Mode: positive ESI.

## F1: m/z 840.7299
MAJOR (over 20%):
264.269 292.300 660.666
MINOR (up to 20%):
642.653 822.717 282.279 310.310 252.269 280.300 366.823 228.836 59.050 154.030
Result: HexCer 44:1;O2, C50H97NO8, [M+H]+; hexosylceramide by its class-specific fragments. Sum composition; the individual chains are not resolved.
Peak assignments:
822.717: C50H96NO7+ (loss of H2O)
660.666: C44H86NO2+
642.653: C44H84NO+
310.310: C20H40NO+
292.300: C20H38N+
282.279: C18H36NO+
264.269: C18H34N+
252.269: C17H34N+

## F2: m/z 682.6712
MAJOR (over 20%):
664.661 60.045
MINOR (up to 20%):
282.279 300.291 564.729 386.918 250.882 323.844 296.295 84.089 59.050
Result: Ion C43H88NO4+, likely [M+H]+ of C43H87NO4; structure open. Likely class: Sphingolipids.
Peak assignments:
664.661: C43H86NO3+ (loss of H2O)
296.295: C19H38NO+
282.279: C18H36NO+
60.045: C2H6NO+
59.050: C3H7O+

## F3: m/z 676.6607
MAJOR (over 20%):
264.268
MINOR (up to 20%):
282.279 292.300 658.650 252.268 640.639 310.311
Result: Cer 18:1;O2/26:1, C44H85NO3, [M+H]+; ceramide by its class-specific fragments. Double-bond positions are not determined.
Peak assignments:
658.650: C44H84NO2+ (loss of H2O)
640.639: C44H82NO+ (loss of 2 H2O)
292.300: C20H38N+
282.279: C18H36NO+
264.268: C18H34N+
252.268: C17H34N+

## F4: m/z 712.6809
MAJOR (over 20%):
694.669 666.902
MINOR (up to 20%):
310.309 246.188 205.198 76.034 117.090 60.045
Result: Ion C44H90NO5+, likely [M+H]+ of C44H89NO5; structure open.
Peak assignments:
694.669: C44H88NO4+ (loss of H2O)
310.309: C20H40NO+
117.090: C6H13O2+
60.045: C2H6NO+

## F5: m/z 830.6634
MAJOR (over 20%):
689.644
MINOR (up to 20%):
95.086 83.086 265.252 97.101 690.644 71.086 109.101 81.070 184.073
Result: PE 42:1, C47H92NO8P, [M+H]+; phosphatidylethanolamine by its class-specific fragments. Only the total of carbons and double bonds is known.
Peak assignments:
689.644: C45H85O4+
265.252: C18H33O+
97.101: C7H13+
95.086: C7H11+
83.086: C6H11+

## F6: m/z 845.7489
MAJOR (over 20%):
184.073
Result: Lipid: SM 44:0;O2 (C49H101N2O6P, [M+H]+).
Peak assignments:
184.073: C5H15NO4P+

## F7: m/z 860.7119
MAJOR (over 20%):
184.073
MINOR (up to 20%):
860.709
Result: Fragments are those of a phosphatidylcholine. Mass fits PC 41:0, C49H98NO8P, as [M+H]+.
Peak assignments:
860.709: C49H99NO8P+ (precursor)
184.073: C5H15NO4P+

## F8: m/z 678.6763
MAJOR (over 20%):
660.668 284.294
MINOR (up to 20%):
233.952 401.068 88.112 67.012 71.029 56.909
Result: The ion is C44H88NO3+.
Peak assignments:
660.668: C44H86NO2+ (loss of H2O)
284.294: C18H38NO+
88.112: C5H14N+

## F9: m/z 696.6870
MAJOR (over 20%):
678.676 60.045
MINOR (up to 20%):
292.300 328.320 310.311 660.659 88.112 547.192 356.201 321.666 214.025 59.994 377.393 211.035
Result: Ion C44H90NO4+, likely [M+H]+ of C44H89NO4; structure open. Likely class: Sphingolipids.
Peak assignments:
678.676: C44H88NO3+ (loss of H2O)
310.311: C20H40NO+
292.300: C20H38N+
88.112: C5H14N+
60.045: C2H6NO+

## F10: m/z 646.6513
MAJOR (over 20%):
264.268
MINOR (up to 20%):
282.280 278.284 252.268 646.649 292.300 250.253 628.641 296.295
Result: Head-group and chain ions give ceramide: Cer 18:1;O2/25:0, C43H85NO3, [M+H-H2O]+.
Peak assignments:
646.649: C43H84NO2+ (precursor)
282.280: C18H36NO+
278.284: C19H36N+
264.268: C18H34N+
252.268: C17H34N+

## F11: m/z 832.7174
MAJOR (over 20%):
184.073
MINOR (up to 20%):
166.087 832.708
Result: ether phosphatidylcholine; PC O-40:0; C48H98NO7P; [M+H]+.
Peak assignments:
832.708: C48H99NO7P+ (precursor)
184.073: C5H15NO4P+
166.087: C9H12NO2+

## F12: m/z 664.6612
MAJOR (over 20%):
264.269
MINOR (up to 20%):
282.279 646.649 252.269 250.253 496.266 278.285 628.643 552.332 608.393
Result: ceramide; Cer 18:1;O2/25:0; C43H85NO3; [M+H]+.
Peak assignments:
646.649: C43H84NO2+ (loss of H2O)
282.279: C18H36NO+
278.285: C19H36N+
264.269: C18H34N+
252.269: C17H34N+
250.253: C17H32N+

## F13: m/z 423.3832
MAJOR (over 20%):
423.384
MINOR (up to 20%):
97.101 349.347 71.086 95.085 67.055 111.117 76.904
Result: Tentative composition C27H51O3+.
Peak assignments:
423.384: C27H51O3+ (precursor)
349.347: C24H45O+ (loss of C3H6O2)
111.117: C8H15+
97.101: C7H13+
95.085: C7H11+
71.086: C5H11+
67.055: C5H7+

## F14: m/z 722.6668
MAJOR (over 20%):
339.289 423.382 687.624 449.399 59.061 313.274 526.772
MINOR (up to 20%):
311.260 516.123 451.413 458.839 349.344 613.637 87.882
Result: [M+NH4]+ of DG 42:2, C45H84O5 (rule-based lipid annotation).
Peak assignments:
451.413: C29H55O3+
449.399: C29H53O3+
423.382: C27H51O3+
339.289: C21H39O3+
313.274: C19H37O3+
311.260: C22H33N+•

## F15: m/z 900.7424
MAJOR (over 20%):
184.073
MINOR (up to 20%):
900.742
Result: Ion C52H103NO8P+, likely [M+H]+ of C52H102NO8P; structure open.
Peak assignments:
900.742: C52H103NO8P+ (precursor)
184.073: C5H15NO4P+

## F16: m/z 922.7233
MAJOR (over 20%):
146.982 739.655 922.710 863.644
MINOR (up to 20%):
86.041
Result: Lipid PC 44:1 (C52H102NO8P, [M+Na]+); chains and positions are not fixed. Another ion of the same compound would help confirm this.
Peak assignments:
146.982: C2H5NaO4P+

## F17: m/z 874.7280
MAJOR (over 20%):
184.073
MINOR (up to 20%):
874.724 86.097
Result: Lipid PC 42:0 (C50H100NO8P, [M+H]+); chains and positions are not fixed.
Peak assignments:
874.724: C50H101NO8P+ (precursor)
184.073: C5H15NO4P+

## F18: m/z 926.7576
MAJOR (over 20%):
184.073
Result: Level 3: PC 46:2 | C54H104NO8P | [M+H]+.
Peak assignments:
184.073: C5H15NO4P+

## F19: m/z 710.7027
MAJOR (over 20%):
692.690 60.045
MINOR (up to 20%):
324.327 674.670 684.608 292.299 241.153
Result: Ion C45H92NO4+, likely [M+H]+ of C45H91NO4; structure open.
Peak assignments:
692.690: C45H90NO3+ (loss of H2O)
324.327: C21H42NO+
292.299: C20H38N+
60.045: C2H6NO+

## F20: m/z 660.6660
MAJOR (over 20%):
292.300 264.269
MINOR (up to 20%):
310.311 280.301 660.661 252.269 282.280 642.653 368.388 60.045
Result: The ion is C44H86NO2+.
Peak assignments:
660.661: C44H86NO2+ (precursor)
642.653: C44H84NO+ (loss of H2O)
310.311: C20H40NO+
292.300: C20H38N+
282.280: C18H36NO+
280.301: C19H38N+
264.269: C18H34N+
252.269: C17H34N+

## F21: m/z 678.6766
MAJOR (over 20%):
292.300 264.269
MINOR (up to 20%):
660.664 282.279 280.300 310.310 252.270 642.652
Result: ceramide; Cer 44:1;O2; C44H87NO3; [M+H]+.
Peak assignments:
660.664: C44H86NO2+ (loss of H2O)
310.310: C20H40NO+
292.300: C20H38N+
282.279: C18H36NO+
280.300: C19H38N+
264.269: C18H34N+
252.270: C17H34N+

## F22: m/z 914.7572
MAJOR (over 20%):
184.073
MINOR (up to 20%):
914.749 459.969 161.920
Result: PC 45:1, C53H104NO8P, [M+H]+; phosphatidylcholine by its class-specific fragments.
Peak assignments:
914.749: C53H105NO8P+ (precursor)
184.073: C5H15NO4P+

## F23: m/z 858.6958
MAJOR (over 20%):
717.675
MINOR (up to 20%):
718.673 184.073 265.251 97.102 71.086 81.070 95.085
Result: Fragments are those of a phosphatidylethanolamine. Mass fits PE 44:1, C49H96NO8P, as [M+H]+.
Peak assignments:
717.675: C47H89O4+

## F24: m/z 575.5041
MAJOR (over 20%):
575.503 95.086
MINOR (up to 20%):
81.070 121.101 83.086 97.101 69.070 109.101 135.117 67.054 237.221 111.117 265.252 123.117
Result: Ion C37H67O4+, likely [M+H-H2O]+ of C37H68O5; structure open.
Peak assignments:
575.503: C37H67O4+ (precursor)
265.252: C18H33O+
237.221: C16H29O+
135.117: C10H15+
123.117: C9H15+
121.101: C9H13+
111.117: C8H15+
109.101: C8H13+
97.101: C7H13+
95.086: C7H11+
83.086: C6H11+
81.070: C6H9+
69.070: C5H9+
67.054: C5H7+

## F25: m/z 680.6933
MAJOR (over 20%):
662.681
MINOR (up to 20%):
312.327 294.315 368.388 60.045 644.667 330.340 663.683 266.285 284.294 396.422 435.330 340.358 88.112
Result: [M+H]+ of C44H89NO3. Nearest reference: Cer 44:0;O2; the fit is partial. Sum composition; the individual chains are not resolved.
Peak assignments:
662.681: C44H88NO2+ (loss of H2O)
368.388: C24H50NO+
312.327: C20H42NO+
294.315: C20H40N+
284.294: C18H38NO+

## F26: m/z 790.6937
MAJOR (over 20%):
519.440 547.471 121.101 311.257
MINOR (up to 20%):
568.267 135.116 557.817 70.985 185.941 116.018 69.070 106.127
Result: [M+NH4]+ of TG 46:3, C49H88O6 (rule-based lipid annotation).
Peak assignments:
547.471: C35H63O4+
519.440: C33H59O4+
135.116: C10H15+
121.101: C9H13+
69.070: C5H9+

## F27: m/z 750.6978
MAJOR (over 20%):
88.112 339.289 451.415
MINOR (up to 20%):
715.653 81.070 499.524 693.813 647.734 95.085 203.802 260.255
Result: The ion is C47H92NO5+. Likely class: Glycerolipids.
Peak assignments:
451.415: C29H55O3+
339.289: C21H39O3+

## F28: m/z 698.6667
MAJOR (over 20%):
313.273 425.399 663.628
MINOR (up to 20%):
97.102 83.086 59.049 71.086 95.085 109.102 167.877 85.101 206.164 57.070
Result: Lipid: DG 16:0_24:0 (C43H84O5, [M+NH4]+).
Peak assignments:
663.628: C43H83O4+ (loss of H2O + NH3)
425.399: C27H53O3+
313.273: C19H37O3+
109.102: C8H13+
97.102: C7H13+
95.085: C7H11+
83.086: C6H11+
71.086: C5H11+
59.049: C3H7O+

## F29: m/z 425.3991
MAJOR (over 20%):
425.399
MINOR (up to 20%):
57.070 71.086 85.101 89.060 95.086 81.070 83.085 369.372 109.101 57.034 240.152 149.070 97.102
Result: The ion is C27H53O3+. Possibly an in-source product of F28.
Peak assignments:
425.399: C27H53O3+ (precursor)
369.372: C24H49O2+ (loss of C3H4O)
109.101: C8H13+
97.102: C7H13+
95.086: C7H11+
85.101: C6H13+
83.085: C6H11+
81.070: C6H9+
71.086: C5H11+
57.070: C4H9+
57.034: C3H5O+

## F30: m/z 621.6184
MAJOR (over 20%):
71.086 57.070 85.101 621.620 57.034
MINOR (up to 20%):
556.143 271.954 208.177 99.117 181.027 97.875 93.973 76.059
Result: The ion is C41H81O3+. Another ion of the same compound would help confirm this.
Peak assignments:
621.620: C41H81O3+ (precursor)
99.117: C7H15+
85.101: C6H13+
71.086: C5H11+
57.070: C4H9+
57.034: C3H5O+

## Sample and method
Species: Homo sapiens
Acquired on: Thermo Q Exactive Orbitrap
Genotype: THEM6 knockout 1 (CRISPR)
Extract: butanol-methanol 1:1
Strain: 22Rv1
Material: prostate cancer cells
This injection: condition: 22rv1_T6_KO1; chromatography: Reversed phase; Acquity CSH C18 (100 x 2.1mm, 1.7um)
Title: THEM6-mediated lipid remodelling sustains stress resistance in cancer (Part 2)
